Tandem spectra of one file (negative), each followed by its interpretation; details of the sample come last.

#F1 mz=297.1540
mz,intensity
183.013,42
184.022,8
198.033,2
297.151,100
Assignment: C16H25O3S-; most likely C16H26O3S as [M-H]-. No structure assigned. Class: Benzene and substituted derivatives. (p = 0.99). Observed at 0.4 min.
Possible structures for C16H26O3S [M-H]- (probability): 4-decan-3-ylbenzenesulfonic acid, CCCCCCCC(CC)c1ccc(S(=O)(=O)O)cc1 0.19; 4-decan-2-ylbenzenesulfonic acid, CCCCCCCCC(C)c1ccc(S(=O)(=O)O)cc1 0.07; 4-decylbenzenesulfonic acid, CCCCCCCCCCc1ccc(S(=O)(=O)O)cc1 0.05; 4-decan-5-ylbenzenesulfonic acid, CCCCCC(CCCC)c1ccc(S(=O)(=O)O)cc1 0.04; C10-LAS, CCCCCCC(CCC)c1ccc(S(=O)(=O)O)cc1 0.04; something else 0.61
Peaks: 297.151: C16H25O3S- (precursor); 183.013: C8H7O3S-

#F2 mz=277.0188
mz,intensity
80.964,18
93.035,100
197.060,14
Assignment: C13H9O5S-; most likely C13H10O5S as [M-H]-. No structure assigned. (p = 0.95). Observed at 0.4 min.
Possible structures for C13H10O5S [M-H]- (probability): 2-phenoxycarbonylbenzenesulfonic acid, O=C(Oc1ccccc1)c1ccccc1S(=O)(=O)O 0.25; 2-(2-hydroxybenzoyl)benzenesulfonic acid, O=C(c1ccccc1O)c1ccccc1S(=O)(=O)O 0.19; O=C(c1ccc(O)cc1)c1ccccc1S(=O)(=O)O (in silico) 0.04; something else 0.52
Peaks: 197.060: C13H9O2-; 93.035: C6H5O-; 80.964: HO3S-

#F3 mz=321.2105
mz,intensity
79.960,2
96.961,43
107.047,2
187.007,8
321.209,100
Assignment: C16H33O4S-; most likely C16H34O4S as [M-H]-. No structure assigned. Class: Organic sulfuric acids and derivatives. (p = 0.96). Observed at 0.4 min.
Possible structures for C16H34O4S [M-H]- (probability): Hexadecyl sulfate, CCCCCCCCCCCCCCCCOS(=O)(=O)O 0.09; 2-hexyldecyl hydrogen sulfate, CCCCCCCCC(CCCCCC)COS(=O)(=O)O 0.07; something else 0.84
Peaks: 321.209: C16H33O4S- (precursor); 96.961: HO4S-

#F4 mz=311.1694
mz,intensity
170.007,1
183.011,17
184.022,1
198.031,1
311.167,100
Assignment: Ion formula C17H27O3S-; adduct and structure open. Class: Benzene and substituted derivatives. May be an in-source fragment. (p = 1.00). Observed at 0.4 min.
Peaks: 311.167: C17H27O3S- (precursor); 183.011: C8H7O3S-

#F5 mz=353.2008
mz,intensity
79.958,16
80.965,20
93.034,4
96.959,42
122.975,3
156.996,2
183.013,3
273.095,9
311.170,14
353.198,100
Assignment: C16H33O6S-; most likely C14H30O4S as [M+CH3COO]-. No structure assigned. Class: Organic sulfuric acids and derivatives. Another ion of the same compound would help confirm this. (p = 0.92). Observed at 0.4 min.
Peaks: 353.198: C16H33O6S- (precursor); 156.996: C6H5O3S-; 122.975: C2H3O4S-; 96.959: HO4S-; 93.034: C6H5O-; 80.965: HO3S-

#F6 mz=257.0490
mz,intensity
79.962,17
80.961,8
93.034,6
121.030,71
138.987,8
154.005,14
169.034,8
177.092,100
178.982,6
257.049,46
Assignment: C11H13O5S-; most likely C11H14O5S as [M-H]-. No structure assigned. (p = 0.97). Observed at 0.4 min.
Possible structures for C11H14O5S [M-H]- (probability): CC1(C)CCc2cc(OS(=O)(=O)O)ccc2O1 (in silico) 0.12; something else 0.88
Peaks: 257.049: C11H13O5S- (precursor); 177.092: C11H13O2-; 169.034: C8H9O2S-; 121.030: C7H5O2-; 93.034: C6H5O-

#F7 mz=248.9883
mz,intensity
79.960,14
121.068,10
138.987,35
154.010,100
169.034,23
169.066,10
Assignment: C8H9O5S2-; most likely C8H10O5S2 as [M-H]-. No structure assigned. Class: Organic sulfuric acids and derivatives. (p = 0.97). Observed at 0.4 min.
Peaks: 169.034: C8H9O2S-

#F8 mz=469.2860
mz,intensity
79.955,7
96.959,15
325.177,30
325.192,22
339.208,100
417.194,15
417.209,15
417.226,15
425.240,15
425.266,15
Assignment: Not annotated. Observed at 0.4 min.

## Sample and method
Species: Homo sapiens
Instrument: ABI Sciex 6600 TripleTOF
Strain: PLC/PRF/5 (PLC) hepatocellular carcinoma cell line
Material: Cultured cells
Genotype: circLARP2 knockout
Sample: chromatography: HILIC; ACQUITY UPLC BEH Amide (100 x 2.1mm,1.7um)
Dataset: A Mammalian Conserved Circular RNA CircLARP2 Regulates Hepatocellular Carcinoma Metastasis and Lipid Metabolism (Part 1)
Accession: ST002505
